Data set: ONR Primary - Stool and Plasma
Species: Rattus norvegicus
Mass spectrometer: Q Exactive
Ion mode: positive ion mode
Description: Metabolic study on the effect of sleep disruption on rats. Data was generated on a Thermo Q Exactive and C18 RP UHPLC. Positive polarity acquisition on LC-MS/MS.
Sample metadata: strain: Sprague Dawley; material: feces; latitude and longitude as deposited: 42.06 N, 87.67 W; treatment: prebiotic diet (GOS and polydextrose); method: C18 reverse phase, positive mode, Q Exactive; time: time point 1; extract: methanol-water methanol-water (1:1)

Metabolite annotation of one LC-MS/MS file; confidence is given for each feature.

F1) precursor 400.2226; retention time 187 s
{(70.0659, 6%) [C4H8N+] (72.0815, 11%) [C4H10N+] (84.0812, 15%) [C5H10N+] (86.0970, 8%) [C5H12N+] (87.0559, 3%) (89.1080, 6%) [C4H13N2+] (108.0815, 7%) [C7H10N+] (116.0710, 5%) [C5H10NO2+] (120.0809, 8%) [C8H10N+] (122.0603, 4%) [C7H8NO+] (136.0757, 8%) [C8H10NO+] (204.0659, 4%) (207.1131, 11%) [C11H15N2O2+] (207.1488, 10%) [C12H19N2O+] (212.1068, 38%) [C14H14NO+] (227.1537, 5%) [C15H19N2+] (255.1489, 100%) [C16H19N2O+] (256.1521, 9%) (283.1437, 24%) [C17H19N2O2+] (301.1515, 4%) (357.1805, 6%) [C20H25N2O4+ (C2H5N lost)] (382.2155, 7%) (392.6960, 3%) (400.2219, 19%) [precursor]}
Ion C22H30N3O4+; neutral C22H29N3O4, RDBE 10; structure open.

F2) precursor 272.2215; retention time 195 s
{(70.0657, 7%) [C4H8N+] (84.0815, 18%) [C5H10N+] (95.0863, 4%) [C7H11+] (99.8792, 4%) (107.0495, 7%) [C7H7O+] (111.0795, 4%) (112.0760, 16%) [C6H10NO+] (113.0791, 7%) (114.0917, 7%) [C6H12NO+] (123.0441, 11%) [C7H7O2+] (168.0810, 8%) (178.1155, 5%) (179.0334, 6%) (188.0694, 6%) (196.1118, 7%) (210.1270, 5%) (221.7702, 5%) (222.1844, 6%) (249.0447, 6%) (254.2113, 51%) [C15H28NO2+ (H2O lost)] (255.2149, 4%) (256.1328, 23%) (259.0304, 4%) (260.1165, 4%) (267.0525, 6%) (272.2216, 100%) [precursor]}
The ion is C15H30NO3+.

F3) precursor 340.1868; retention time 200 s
{(55.0549, 5%) [C4H7+] (70.0659, 13%) [C4H8N+] (82.0396, 4%) [C3H4N3+] (84.0812, 16%) [C5H10N+] (86.0970, 10%) [C5H12N+] (116.0713, 5%) [C5H10NO2+] (122.0602, 6%) [C7H8NO+] (130.0658, 6%) [C9H8N+] (136.0760, 5%) [C8H10NO+] (138.0913, 13%) [C8H12NO+] (164.0703, 23%) [C9H10NO2+] (165.0654, 12%) [C8H9N2O2+] (165.1022, 7%) [C9H13N2O+] (181.0968, 77%) [C9H13N2O2+] (182.0812, 16%) [C9H12NO3+] (182.0982, 6%) (197.1309, 5%) (277.1541, 14%) [C15H21N2O3+ (CH5NO2 lost)] (279.1343, 5%) [C14H19N2O4+ (C2H7NO lost)] (294.1807, 18%) [C15H24N3O3+ (CH2O2 lost)] (323.0906, 8%) (323.1601, 100%) [C16H23N2O5+ (NH3 lost)] (324.1631, 8%) (340.1862, 70%) [precursor]}
Tentative composition C16H26N3O5+.

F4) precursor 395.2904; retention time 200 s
{(67.0551, 7%) [C5H7+] (70.0658, 16%) [C4H8N+] (72.0814, 64%) [C4H10N+] (79.0547, 4%) (81.0704, 11%) [C6H9+] (84.0812, 17%) [C5H10N+] (86.0969, 11%) [C5H12N+] (93.0703, 15%) [C7H9+] (95.0861, 7%) [C7H11+] (107.0496, 6%) [C7H7O+] (107.0858, 10%) [C8H11+] (109.1018, 4%) [C8H13+] (116.0704, 8%) [C5H10NO2+] (119.0859, 6%) [C9H11+] (121.1017, 9%) [C9H13+] (147.0804, 7%) [C10H11O+] (149.1320, 5%) [C11H17+] (151.0746, 9%) [C9H11O2+] (161.0595, 5%) [C10H9O2+] (163.0762, 4%) (169.1020, 4%) (175.0751, 6%) [C11H11O2+] (201.0919, 5%) [C13H13O2+] (225.1638, 9%) (243.1744, 7%) (249.8168, 4%) (253.1586, 9%) (271.1680, 9%) (289.1791, 6%) (342.2424, 19%) [C22H32NO2+ (2 H2O + NH3 lost)] (359.2688, 33%) [C22H35N2O2+ (2 H2O lost)] (360.2548, 12%) [C22H34NO3+ (H2O + NH3 lost)] (377.2349, 8%) (377.2803, 100%) [C22H37N2O3+ (H2O lost)] (378.2807, 13%) (395.2905, 78%) [precursor]}
Ion C22H39N2O4+, likely [M+H]+ of C22H38N2O4; structure open.

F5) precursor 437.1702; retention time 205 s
{(70.0658, 4%) [C4H8N+] (72.0814, 88%) [C4H10N+] (81.0706, 3%) (84.0812, 10%) [C5H10N+] (86.0971, 5%) [C5H12N+] (116.0708, 5%) [C5H10NO2+] (118.9678, 4%) (133.1018, 4%) (146.9989, 3%) (149.1331, 3%) (161.1320, 4%) [C12H17+] (177.9872, 3%) (220.0671, 3%) (349.0708, 14%) [C20H13O6+ (C4H12N2 lost)] (366.0966, 15%) [C20H16NO6+ (C4H9N lost)] (378.0967, 100%) [C21H16NO6+ (C3H9N lost)] (379.1001, 14%) (420.1438, 93%) [C24H22NO6+ (NH3 lost)] (420.1932, 3%) (421.1439, 10%) (437.1695, 60%) [precursor]}
Tentative composition C24H25N2O6+.

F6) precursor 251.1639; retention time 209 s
{(67.0549, 4%) [C5H7+] (69.0706, 5%) [C5H9+] (79.0546, 4%) [C6H7+] (81.0339, 2%) (81.0706, 14%) [C6H9+] (84.0817, 3%) (91.0547, 6%) [C7H7+] (93.0704, 11%) [C7H9+] (95.0498, 3%) (95.0857, 9%) [C7H11+] (97.0650, 2%) (105.0702, 3%) [C8H9+] (107.0493, 3%) (107.0859, 13%) [C8H11+] (109.1015, 30%) [C8H13+] (111.0804, 4%) [C7H11O+] (119.0853, 5%) [C9H11+] (121.1011, 11%) [C9H13+] (125.0960, 23%) [C8H13O+] (128.0053, 2%) (131.0858, 12%) [C10H11+] (135.0796, 3%) (135.1169, 4%) [C10H15+] (143.0697, 4%) (145.1002, 6%) (147.1164, 10%) [C11H15+] (149.0959, 9%) [C10H13O+] (153.0908, 3%) [C9H13O2+ (C6H10O lost)] (159.1157, 4%) (177.0903, 4%) [C11H13O2+ (C4H10O lost)] (187.1479, 29%) [C14H19+ (CH2O2 + H2O lost)] (188.1516, 2%) (205.1585, 38%) [C14H21O+ (CH2O2 lost)] (215.1425, 4%) [C15H19O+ (2 H2O lost)] (233.1531, 33%) [C15H21O2+ (H2O lost)] (251.1635, 100%) [precursor]}
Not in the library, but it fragments like parthenolide (C=C1C(=O)OC2C1CCC(C)=CCCC1(C)OC21) offset by +2.0157 = +H2. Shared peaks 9, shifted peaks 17. That gives C15H22O3 ([M+H]+). Treat the relationship as a lead only.

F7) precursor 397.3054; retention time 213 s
{(67.0550, 9%) [C5H7+] (70.0658, 12%) [C4H8N+] (72.0814, 70%) [C4H10N+] (81.0703, 19%) [C6H9+] (84.0815, 12%) [C5H10N+] (93.0702, 7%) [C7H9+] (109.1011, 11%) [C8H13+] (123.1173, 5%) [C9H15+] (131.0545, 6%) (133.1009, 7%) [C10H13+] (145.1008, 6%) [C11H13+] (151.0749, 17%) [C9H11O2+] (159.1163, 7%) [C12H15+] (163.0743, 6%) (214.0386, 7%) (215.8103, 7%) (227.1794, 13%) (245.1906, 8%) (255.1755, 7%) (273.1856, 7%) (290.2115, 13%) (297.9891, 6%) (344.2577, 36%) [C22H34NO2+ (2 H2O + NH3 lost)] (361.2848, 60%) [C22H37N2O2+ (2 H2O lost)] (362.2709, 9%) (379.2495, 6%) (379.2945, 100%) [C22H39N2O3+ (H2O lost)] (380.2974, 11%) (397.3064, 64%) [precursor]}
Ion C22H41N2O4+, likely [M+H]+ of C22H40N2O4; structure open.

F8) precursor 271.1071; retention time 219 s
{(105.0704, 6%) [C8H9+] (128.0018, 3%) (197.1333, 3%) (207.0326, 12%) (225.0430, 12%) [C13H7NO3+•] (225.1020, 100%) [C14H13N2O+ (CH2O2 lost)] (226.1057, 7%) (253.1950, 7%) (271.1060, 7%) [precursor]}
The ion is C15H15N2O3+.
Ranked candidates for C15H14N2O3 [M+H]+: 11% 3-phenyl-2-(pyridine-2-carbonylamino)propanoic acid, O=C(NC(Cc1ccccc1)C(=O)O)c1ccccn1; 4% 3-phenyl-2-(pyridine-3-carbonylamino)propanoic acid, O=C(NC(Cc1ccccc1)C(=O)O)c1cccnc1; 85% something else
